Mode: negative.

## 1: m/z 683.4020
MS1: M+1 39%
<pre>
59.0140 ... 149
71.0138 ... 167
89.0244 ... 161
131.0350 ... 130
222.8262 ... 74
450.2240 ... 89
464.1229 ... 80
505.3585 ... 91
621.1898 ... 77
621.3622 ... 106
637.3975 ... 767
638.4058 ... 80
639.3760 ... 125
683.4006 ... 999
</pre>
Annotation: The ion is C36H59O12-. Likely class: Steroids and steroid derivatives. Confidence 0.99. Observed at 481 s. CE 30.
Fragment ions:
- 59.0140 C2H3O2-
- 71.0138 C3H3O2-
- 89.0244 C3H5O3-
- 131.0350 C5H7O4-
- 450.2240 C24H34O8-•
- 621.3622 C34H53O10- (C2H6O2 lost)
- 637.3975 C35H57O10- (CH2O2 lost)
- 638.4058 C35H58O10-•
- 639.3760 C34H55O11- (C2H4O lost)
- 683.4006 C36H59O12- (precursor)

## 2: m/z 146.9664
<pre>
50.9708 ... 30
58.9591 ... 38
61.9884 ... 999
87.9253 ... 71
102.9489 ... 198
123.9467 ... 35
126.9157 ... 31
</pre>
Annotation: No annotation. Observed at 461 s. CE 30.

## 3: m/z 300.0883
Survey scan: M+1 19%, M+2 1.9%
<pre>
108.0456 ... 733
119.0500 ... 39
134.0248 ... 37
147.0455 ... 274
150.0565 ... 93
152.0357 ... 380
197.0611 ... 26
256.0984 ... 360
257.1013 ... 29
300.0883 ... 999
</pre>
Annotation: The ion is C16H14NO5-. Likely class: Carboxylic acids and derivatives. Confidence 1.00. Observed at 493 s. CE 30.
Fragment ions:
- 108.0456 C6H6NO-
- 119.0500 C8H7O-
- 134.0248 C7H4NO2-
- 147.0455 C9H7O2-
- 150.0565 C8H8NO2-
- 152.0357 C7H6NO3-
- 256.0984 C15H14NO3- (CO2 lost)
- 300.0883 C16H14NO5- (precursor)

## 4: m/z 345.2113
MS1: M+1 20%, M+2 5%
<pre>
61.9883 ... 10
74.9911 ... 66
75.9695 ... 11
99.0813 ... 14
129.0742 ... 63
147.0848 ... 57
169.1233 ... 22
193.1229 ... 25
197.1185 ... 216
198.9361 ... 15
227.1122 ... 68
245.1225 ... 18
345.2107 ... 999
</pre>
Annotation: The ion is C18H33O4S-. Likely class: Fatty Acyls. Confidence 1.00. Observed at 473 s. CE 30.
Fragment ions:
- 74.9911 C2H3OS-
- 99.0813 C6H11O-
- 129.0742 C7H13S-
- 147.0848 C7H15OS-
- 169.1233 C10H17O2-
- 193.1229 C12H17O2-
- 197.1185 C11H17O3-
- 227.1122 C12H19O2S-
- 245.1225 C12H21O3S-
- 345.2107 C18H33O4S- (precursor)

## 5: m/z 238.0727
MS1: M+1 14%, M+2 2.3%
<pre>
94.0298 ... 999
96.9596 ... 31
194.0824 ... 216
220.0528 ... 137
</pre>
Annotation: Likely formula C11H13NO5 ([M-H]-, ion C11H12NO5-). Confidence 0.99. Observed at 480 s. CE 30.
Fragment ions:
- 94.0298 C5H4NO-
- 194.0824 C10H12NO3- (CO2 lost)

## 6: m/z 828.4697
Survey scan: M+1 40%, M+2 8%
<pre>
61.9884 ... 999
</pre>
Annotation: Unknown. Observed at 477 s. CE 30.

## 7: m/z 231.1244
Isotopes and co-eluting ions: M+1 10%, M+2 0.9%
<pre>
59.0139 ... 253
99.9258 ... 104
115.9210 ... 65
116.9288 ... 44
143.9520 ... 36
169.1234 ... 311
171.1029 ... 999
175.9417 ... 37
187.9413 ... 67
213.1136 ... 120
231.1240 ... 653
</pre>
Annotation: The ion is C11H19O5-. Likely class: Hydroxy acids and derivatives. Confidence 1.00. Observed at 475 s. CE 30.
Fragment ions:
- 59.0139 C2H3O2-
- 169.1234 C10H17O2- (CH2O3 lost)
- 171.1029 C9H15O3- (C2H4O2 lost)
- 213.1136 C11H17O4- (H2O lost)
- 231.1240 C11H19O5- (precursor)

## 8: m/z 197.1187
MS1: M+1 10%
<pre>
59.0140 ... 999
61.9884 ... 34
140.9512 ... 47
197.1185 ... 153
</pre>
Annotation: Likely formula C11H18O3 ([M-H]-, ion C11H17O3-). Confidence 0.94. Observed at 472 s. CE 30.
Possible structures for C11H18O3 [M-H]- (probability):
- 2-(2-butyl-3-oxocyclopentyl)acetic acid, CCCCC1C(=O)CCC1CC(=O)O (8%)
- CC1(C)C2CCC(O)(CC(=O)O)C1C2 (4%)
- not listed (88%)
Fragment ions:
- 59.0140 C2H3O2-
- 197.1185 C11H17O3- (precursor)

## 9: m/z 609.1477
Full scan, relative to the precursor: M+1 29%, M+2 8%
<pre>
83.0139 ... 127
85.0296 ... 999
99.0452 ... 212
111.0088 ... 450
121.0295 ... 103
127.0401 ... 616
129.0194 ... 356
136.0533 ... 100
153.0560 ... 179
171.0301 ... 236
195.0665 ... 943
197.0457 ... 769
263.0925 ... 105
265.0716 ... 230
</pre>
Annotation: Likely formula C27H30O16 ([M-H]-, ion C27H29O16-). Likely class: Tannins. Confidence 0.98. Observed at 490 s. CE 30.
Fragment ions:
- 83.0139 C4H3O2-
- 85.0296 C4H5O2-
- 99.0452 C5H7O2-
- 111.0088 C5H3O3-
- 121.0295 C7H5O2-
- 127.0401 C6H7O3-
- 129.0194 C5H5O4-
- 136.0533 C8H8O2-•
- 153.0560 C8H9O3-
- 171.0301 C7H7O5-
- 195.0665 C10H11O4-
- 197.0457 C9H9O5-
- 263.0925 C14H15O5-
- 265.0716 C13H13O6-

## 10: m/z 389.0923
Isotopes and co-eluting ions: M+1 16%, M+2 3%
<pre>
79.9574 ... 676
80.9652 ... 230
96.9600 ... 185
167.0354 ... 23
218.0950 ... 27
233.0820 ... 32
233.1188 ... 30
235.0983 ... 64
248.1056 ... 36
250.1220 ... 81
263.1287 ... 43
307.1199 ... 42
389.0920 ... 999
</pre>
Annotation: Likely formula C16H22O9S ([M-H]-, ion C16H21O9S-). Confidence 0.92. Observed at 489 s. CE 30.
Fragment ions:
- 80.9652 HO3S-
- 96.9600 HO4S-
- 233.0820 C13H13O4-
- 233.1188 C14H17O3-
- 235.0983 C13H15O4-
- 250.1220 C14H18O4-•
- 263.1287 C15H19O4-
- 307.1199 C16H19O6- (H2O3S lost)
- 389.0920 C16H21O9S- (precursor)

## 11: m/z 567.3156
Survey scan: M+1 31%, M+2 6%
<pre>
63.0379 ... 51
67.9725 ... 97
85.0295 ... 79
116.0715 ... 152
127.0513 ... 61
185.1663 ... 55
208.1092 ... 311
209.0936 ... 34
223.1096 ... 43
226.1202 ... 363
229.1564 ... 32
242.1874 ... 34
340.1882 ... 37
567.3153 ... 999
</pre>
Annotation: Likely formula C26H44N6O8 ([M-H]-, ion C26H43N6O8-). Likely class: Polypeptides. Confidence 0.96. Observed at 476 s. CE 30.
Fragment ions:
- 85.0295 C4H5O2-
- 116.0715 C5H10NO2-
- 127.0513 C5H7N2O2-
- 185.1663 C10H21N2O-
- 208.1092 C10H14N3O2-
- 209.0936 C10H13N2O3-
- 223.1096 C11H15N2O3-
- 226.1202 C10H16N3O3-
- 229.1564 C11H21N2O3-
- 242.1874 C12H24N3O2-
- 340.1882 C16H26N3O5-
- 567.3153 C26H43N6O8- (precursor)

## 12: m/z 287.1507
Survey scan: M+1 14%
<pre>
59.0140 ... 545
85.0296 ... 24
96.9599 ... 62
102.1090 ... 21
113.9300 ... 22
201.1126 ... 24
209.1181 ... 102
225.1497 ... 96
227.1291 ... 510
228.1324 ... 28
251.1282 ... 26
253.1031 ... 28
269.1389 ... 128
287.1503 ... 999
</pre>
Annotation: The ion is C14H23O6-. Confidence 1.00. Observed at 474 s. CE 30.
Fragment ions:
- 59.0140 C2H3O2-
- 85.0296 C4H5O2-
- 201.1126 C10H17O4- (C4H6O2 lost)
- 209.1181 C12H17O3- (C2H6O3 lost)
- 225.1497 C13H21O3- (CH2O3 lost)
- 227.1291 C12H19O4- (C2H4O2 lost)
- 251.1282 C14H19O4- (2 H2O lost)
- 269.1389 C14H21O5- (H2O lost)
- 287.1503 C14H23O6- (precursor)

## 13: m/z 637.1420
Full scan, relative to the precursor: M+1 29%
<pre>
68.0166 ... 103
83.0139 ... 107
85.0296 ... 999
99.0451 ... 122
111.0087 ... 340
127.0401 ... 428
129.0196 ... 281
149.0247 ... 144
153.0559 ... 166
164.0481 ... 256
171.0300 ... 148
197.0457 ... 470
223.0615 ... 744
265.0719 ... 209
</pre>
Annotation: Likely formula C28H30O17 ([M-H]-, ion C28H29O17-). Confidence 0.99. Observed at 497 s. CE 30.
Fragment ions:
- 83.0139 C4H3O2-
- 85.0296 C4H5O2-
- 99.0451 C5H7O2-
- 111.0087 C5H3O3-
- 127.0401 C6H7O3-
- 129.0196 C5H5O4-
- 149.0247 C8H5O3-
- 153.0559 C8H9O3-
- 164.0481 C9H8O3-•
- 171.0300 C7H7O5-
- 197.0457 C9H9O5-
- 223.0615 C11H11O5-
- 265.0719 C13H13O6-

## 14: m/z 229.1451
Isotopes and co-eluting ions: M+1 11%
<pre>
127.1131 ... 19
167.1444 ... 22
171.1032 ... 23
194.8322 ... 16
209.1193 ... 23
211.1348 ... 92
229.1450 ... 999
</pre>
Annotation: Likely formula C12H22O4 ([M-H]-, ion C12H21O4-). Confidence 0.98. Observed at 483 s. CE 30.
Fragment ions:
- 127.1131 C8H15O-
- 167.1444 C11H19O- (CH2O3 lost)
- 171.1032 C9H15O3- (C3H6O lost)
- 211.1348 C12H19O3- (H2O lost)
- 229.1450 C12H21O4- (precursor)

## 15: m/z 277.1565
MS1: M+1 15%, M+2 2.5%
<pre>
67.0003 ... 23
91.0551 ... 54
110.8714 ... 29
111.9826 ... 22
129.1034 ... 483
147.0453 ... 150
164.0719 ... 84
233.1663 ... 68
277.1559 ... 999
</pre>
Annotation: The ion is C15H21N2O3-. Likely class: Carboxylic acids and derivatives. Confidence 1.00. Observed at 471 s. CE 30.
Fragment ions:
- 91.0551 C7H7-
- 129.1034 C6H13N2O-
- 147.0453 C9H7O2-
- 164.0719 C9H10NO2-
- 233.1663 C14H21N2O- (CO2 lost)
- 277.1559 C15H21N2O3- (precursor)

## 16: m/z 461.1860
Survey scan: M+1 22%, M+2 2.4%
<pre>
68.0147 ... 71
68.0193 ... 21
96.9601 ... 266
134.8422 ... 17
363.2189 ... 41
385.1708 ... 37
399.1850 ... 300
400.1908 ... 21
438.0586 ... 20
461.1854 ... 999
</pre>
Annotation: Likely formula C21H34O9S ([M-H]-, ion C21H33O9S-). Likely class: Steroids and steroid derivatives. Confidence 0.92. Observed at 497 s. CE 30.
Fragment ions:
- 96.9601 HO4S-
- 363.2189 C21H31O5- (H2O4S lost)
- 385.1708 C19H29O6S- (C2H4O3 lost)
- 399.1850 C20H31O6S- (CH2O3 lost)
- 461.1854 C21H33O9S- (precursor)

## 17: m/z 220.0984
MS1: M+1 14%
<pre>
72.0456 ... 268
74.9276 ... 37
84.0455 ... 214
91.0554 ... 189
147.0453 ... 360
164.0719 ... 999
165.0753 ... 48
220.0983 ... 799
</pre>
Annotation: The ion is C12H14NO3-. Likely class: Carboxylic acids and derivatives. Confidence 1.00. Observed at 492 s. CE 30.
Fragment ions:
- 72.0456 C3H6NO-
- 84.0455 C4H6NO-
- 91.0554 C7H7-
- 147.0453 C9H7O2- (C3H7NO lost)
- 164.0719 C9H10NO2- (C3H4O lost)
- 220.0983 C12H14NO3- (precursor)

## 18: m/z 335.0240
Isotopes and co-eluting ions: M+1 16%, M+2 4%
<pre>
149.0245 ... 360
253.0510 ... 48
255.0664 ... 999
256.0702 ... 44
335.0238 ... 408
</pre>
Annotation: Likely formula C15H12O7S ([M-H]-, ion C15H11O7S-). Confidence 0.98. Observed at 461 s. CE 30.
Possible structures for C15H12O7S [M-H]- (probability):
- O=C1c2ccc(O)cc2OCC1c1ccc(OS(=O)(=O)O)cc1 (in silico) (12%)
- O=C1c2ccc(OS(=O)(=O)O)cc2OCC1c1ccc(O)cc1 (in silico) (4%)
- not listed (84%)
Fragment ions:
- 149.0245 C8H5O3-
- 253.0510 C15H9O4- (H2O3S lost)
- 255.0664 C15H11O4- (SO3 lost)
- 335.0238 C15H11O7S- (precursor)

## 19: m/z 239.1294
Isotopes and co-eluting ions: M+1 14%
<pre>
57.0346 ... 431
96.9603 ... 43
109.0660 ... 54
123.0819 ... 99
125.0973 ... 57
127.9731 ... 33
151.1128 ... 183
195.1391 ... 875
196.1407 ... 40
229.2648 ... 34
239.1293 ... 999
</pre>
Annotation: Likely formula C13H20O4 ([M-H]-, ion C13H19O4-). Confidence 0.99. Observed at 492 s. CE 30.
Fragment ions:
- 57.0346 C3H5O-
- 109.0660 C7H9O-
- 123.0819 C8H11O-
- 125.0973 C8H13O-
- 151.1128 C10H15O- (C3H4O3 lost)
- 195.1391 C12H19O2- (CO2 lost)
- 239.1293 C13H19O4- (precursor)

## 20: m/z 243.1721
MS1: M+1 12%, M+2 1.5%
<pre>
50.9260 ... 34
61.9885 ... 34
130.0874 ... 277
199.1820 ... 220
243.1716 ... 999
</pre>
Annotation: The ion is C12H23N2O3-. Likely class: Carboxylic acids and derivatives. Confidence 0.94. Observed at 461 s. CE 30.
Fragment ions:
- 130.0874 C6H12NO2-
- 199.1820 C11H23N2O- (CO2 lost)
- 243.1716 C12H23N2O3- (precursor)

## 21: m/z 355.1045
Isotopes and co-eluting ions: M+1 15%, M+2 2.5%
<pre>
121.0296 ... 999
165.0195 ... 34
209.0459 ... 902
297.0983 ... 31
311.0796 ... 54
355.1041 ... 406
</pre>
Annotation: Likely formula C16H20O9 ([M-H]-, ion C16H19O9-). Likely class: Benzene and substituted derivatives. Confidence 0.94. Observed at 499 s. CE 30.
Possible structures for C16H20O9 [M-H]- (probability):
- O=C(O)COCCOCCOC(=O)c1ccc(C(=O)OCCO)cc1 (in silico) (14%)
- not listed (86%)
Fragment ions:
- 121.0296 C7H5O2-
- 209.0459 C10H9O5-
- 355.1041 C16H19O9- (precursor)

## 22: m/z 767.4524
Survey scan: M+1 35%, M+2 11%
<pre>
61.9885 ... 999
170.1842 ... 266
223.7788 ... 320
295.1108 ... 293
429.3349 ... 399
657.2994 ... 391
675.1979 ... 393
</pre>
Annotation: No confident match or formula. Observed at 464 s. CE 30.

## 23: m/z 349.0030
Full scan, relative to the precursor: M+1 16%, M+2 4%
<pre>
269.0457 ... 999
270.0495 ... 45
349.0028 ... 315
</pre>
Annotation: Likely formula C15H10O8S ([M-H]-, ion C15H9O8S-). Confidence 0.96. Observed at 473 s. CE 30.
Fragment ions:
- 269.0457 C15H9O5- (SO3 lost)
- 349.0028 C15H9O8S- (precursor)

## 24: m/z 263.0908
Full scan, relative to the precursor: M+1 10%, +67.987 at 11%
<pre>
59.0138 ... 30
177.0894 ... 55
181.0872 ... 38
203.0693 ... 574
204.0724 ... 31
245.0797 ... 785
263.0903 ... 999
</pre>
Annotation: Likely formula C12H18O5 ([M+Na-2H]-, ion C12H16NaO5-). Another ion of the same compound would help confirm this. Confidence 0.92. Observed at 476 s. CE 30.
Fragment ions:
- 177.0894 C9H14NaO2- (C3H2O3 lost)
- 181.0872 C10H13O3- (C2H3NaO2 lost)
- 203.0693 C10H12NaO3- (C2H4O2 lost)
- 245.0797 C12H14NaO4- (H2O lost)
- 263.0903 C12H16NaO5- (precursor)

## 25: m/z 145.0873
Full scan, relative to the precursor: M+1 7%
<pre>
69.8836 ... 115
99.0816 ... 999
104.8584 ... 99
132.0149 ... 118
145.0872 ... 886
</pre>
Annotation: The ion is C7H13O3-. Confidence 0.99. Observed at 482 s. CE 30.
Fragment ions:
- 99.0816 C6H11O- (CH2O2 lost)
- 145.0872 C7H13O3- (precursor)

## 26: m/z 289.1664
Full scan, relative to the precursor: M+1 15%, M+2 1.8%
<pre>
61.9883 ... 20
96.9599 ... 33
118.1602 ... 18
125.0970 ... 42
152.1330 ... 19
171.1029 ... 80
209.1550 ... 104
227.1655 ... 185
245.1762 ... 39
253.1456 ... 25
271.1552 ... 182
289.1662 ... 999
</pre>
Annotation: The ion is C14H25O6-. Likely class: Fatty Acyls. Confidence 1.00. Observed at 470 s. CE 30.
Fragment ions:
- 125.0970 C8H13O-
- 171.1029 C9H15O3-
- 209.1550 C13H21O2- (CH4O4 lost)
- 227.1655 C13H23O3- (CH2O3 lost)
- 245.1762 C13H25O4- (CO2 lost)
- 253.1456 C14H21O4- (2 H2O lost)
- 271.1552 C14H23O5- (H2O lost)
- 289.1662 C14H25O6- (precursor)

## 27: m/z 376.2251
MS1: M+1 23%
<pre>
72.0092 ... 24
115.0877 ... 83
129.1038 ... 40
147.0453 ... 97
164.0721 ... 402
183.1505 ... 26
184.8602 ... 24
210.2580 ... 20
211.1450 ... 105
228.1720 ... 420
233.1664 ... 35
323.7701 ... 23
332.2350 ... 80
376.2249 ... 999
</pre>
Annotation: The ion is C20H30N3O4-. Likely class: Polypeptides. Confidence 1.00. Observed at 468 s. CE 30.
Fragment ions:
- 72.0092 C2H2NO2-
- 115.0877 C5H11N2O-
- 129.1038 C6H13N2O-
- 147.0453 C9H7O2-
- 164.0721 C9H10NO2-
- 183.1505 C10H19N2O-
- 211.1450 C11H19N2O2-
- 228.1720 C11H22N3O2-
- 233.1664 C14H21N2O-
- 332.2350 C19H30N3O2- (CO2 lost)
- 376.2249 C20H30N3O4- (precursor)

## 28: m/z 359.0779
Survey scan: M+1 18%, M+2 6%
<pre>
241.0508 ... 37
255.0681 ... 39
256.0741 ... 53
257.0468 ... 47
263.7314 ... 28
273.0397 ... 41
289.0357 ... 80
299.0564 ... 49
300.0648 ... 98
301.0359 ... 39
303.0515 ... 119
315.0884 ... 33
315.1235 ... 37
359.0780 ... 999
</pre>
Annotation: The ion is C18H15O8-. Confidence 0.99. Observed at 477 s. CE 30.
Fragment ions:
- 241.0508 C14H9O4-
- 256.0741 C15H12O4-•
- 257.0468 C14H9O5-
- 273.0397 C14H9O6- (C4H6O2 lost)
- 289.0357 C14H9O7- (C4H6O lost)
- 299.0564 C16H11O6- (C2H4O2 lost)
- 300.0648 C16H12O6-•
- 301.0359 C15H9O7- (C3H6O lost)
- 303.0515 C15H11O7- (C3H4O lost)
- 315.0884 C17H15O6- (CO2 lost)
- 359.0780 C18H15O8- (precursor)

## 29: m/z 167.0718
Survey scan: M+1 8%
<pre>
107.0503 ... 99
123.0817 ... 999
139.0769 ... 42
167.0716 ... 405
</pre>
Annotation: Likely formula C9H12O3 ([M-H]-, ion C9H11O3-). Confidence 0.99. Observed at 483 s. CE 30.
Fragment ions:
- 107.0503 C7H7O- (C2H4O2 lost)
- 123.0817 C8H11O- (CO2 lost)
- 139.0769 C8H11O2- (CO lost)
- 167.0716 C9H11O3- (precursor)

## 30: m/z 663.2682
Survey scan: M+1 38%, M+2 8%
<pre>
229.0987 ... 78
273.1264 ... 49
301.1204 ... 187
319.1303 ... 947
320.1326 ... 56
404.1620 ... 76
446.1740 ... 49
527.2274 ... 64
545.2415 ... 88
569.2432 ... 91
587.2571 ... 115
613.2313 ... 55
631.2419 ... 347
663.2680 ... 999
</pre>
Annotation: Likely formula C34H40N4O10 ([M-H]-, ion C34H39N4O10-). Confidence 0.91. Observed at 493 s. CE 30.
Fragment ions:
- 229.0987 C13H13N2O2-
- 301.1204 C16H17N2O4-
- 319.1303 C16H19N2O5-
- 404.1620 C23H22N3O4-
- 569.2432 C32H33N4O6- (C2H6O4 lost)
- 613.2313 C33H33N4O8- (CH6O2 lost)
- 631.2419 C33H35N4O9- (CH4O lost)
- 663.2680 C34H39N4O10- (precursor)

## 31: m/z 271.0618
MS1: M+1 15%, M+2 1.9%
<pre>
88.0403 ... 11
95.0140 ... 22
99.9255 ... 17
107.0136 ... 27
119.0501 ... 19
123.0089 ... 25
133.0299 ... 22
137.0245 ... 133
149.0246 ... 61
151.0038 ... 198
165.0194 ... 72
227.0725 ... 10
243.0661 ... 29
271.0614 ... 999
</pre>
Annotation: Likely formula C15H12O5 ([M-H]-, ion C15H11O5-). Likely class: Isoflavonoids. Confidence 1.00. Observed at 488 s. CE 30.
Possible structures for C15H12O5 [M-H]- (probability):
- 7,8-dihydroxy-3-(4-hydroxyphenyl)-3,4-dihydrochromen-2-one, O=C1Oc2c(ccc(O)c2O)CC1c1ccc(O)cc1 (25%)
- 6,7-dihydroxy-3-(4-hydroxyphenyl)-3,4-dihydrochromen-2-one, O=C1Oc2cc(O)c(O)cc2CC1c1ccc(O)cc1 (18%)
- 6-Hydroxydihydrodaidzein, O=C1c2cc(O)c(O)cc2OCC1c1ccc(O)cc1 (14%)
- 8-Hydroxydihydrodaidzein, O=C1c2ccc(O)c(O)c2OCC1c1ccc(O)cc1 (11%)
- 5,6-dihydroxy-2-(4-hydroxyphenyl)-4H-chromen-3-one, O=C1Cc2c(ccc(O)c2O)OC1c1ccc(O)cc1 (10%)
- not listed (22%)
Fragment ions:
- 95.0140 C5H3O2-
- 119.0501 C8H7O-
- 133.0299 C8H5O2-
- 137.0245 C7H5O3-
- 149.0246 C8H5O3-
- 165.0194 C8H5O4-
- 227.0725 C14H11O3- (CO2 lost)
- 243.0661 C14H11O4- (CO lost)
- 271.0614 C15H11O5- (precursor)

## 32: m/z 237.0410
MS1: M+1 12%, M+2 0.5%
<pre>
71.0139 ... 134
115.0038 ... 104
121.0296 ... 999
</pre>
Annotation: Likely formula C11H10O6 ([M-H]-, ion C11H9O6-). Likely class: Benzene and substituted derivatives. Confidence 1.00. Observed at 459 s. CE 30.
Possible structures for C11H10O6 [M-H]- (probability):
- 2-(benzoyloxy)butanedioic acid, O=C(O)CC(OC(=O)c1ccccc1)C(=O)O (61%)
- not listed (39%)
Fragment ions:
- 71.0139 C3H3O2-
- 115.0038 C4H3O4-
- 121.0296 C7H5O2-

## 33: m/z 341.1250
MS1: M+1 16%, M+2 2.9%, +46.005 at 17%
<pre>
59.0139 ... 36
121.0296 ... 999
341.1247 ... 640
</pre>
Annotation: Likely formula C16H22O8 ([M-H]-, ion C16H21O8-). Likely class: Benzene and substituted derivatives. Confidence 0.99. Observed at 483 s. CE 30.
Possible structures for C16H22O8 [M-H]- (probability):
- O=C(O)c1ccc(C(=O)OCCOCCOCCOCCO)cc1 (in silico) (15%)
- bis[2-(2-hydroxyethoxy)ethyl] benzene-1,4-dicarboxylate, O=C(OCCOCCO)c1ccc(C(=O)OCCOCCO)cc1 (5%)
- O=C(O)c1cccc(C(=O)OCCOCCOCCOCCO)c1 (in silico) (3%)
- not listed (77%)
Fragment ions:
- 121.0296 C7H5O2-
- 341.1247 C16H21O8- (precursor)

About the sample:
Acquired on: Thermo Scientific Q Exactive Plus
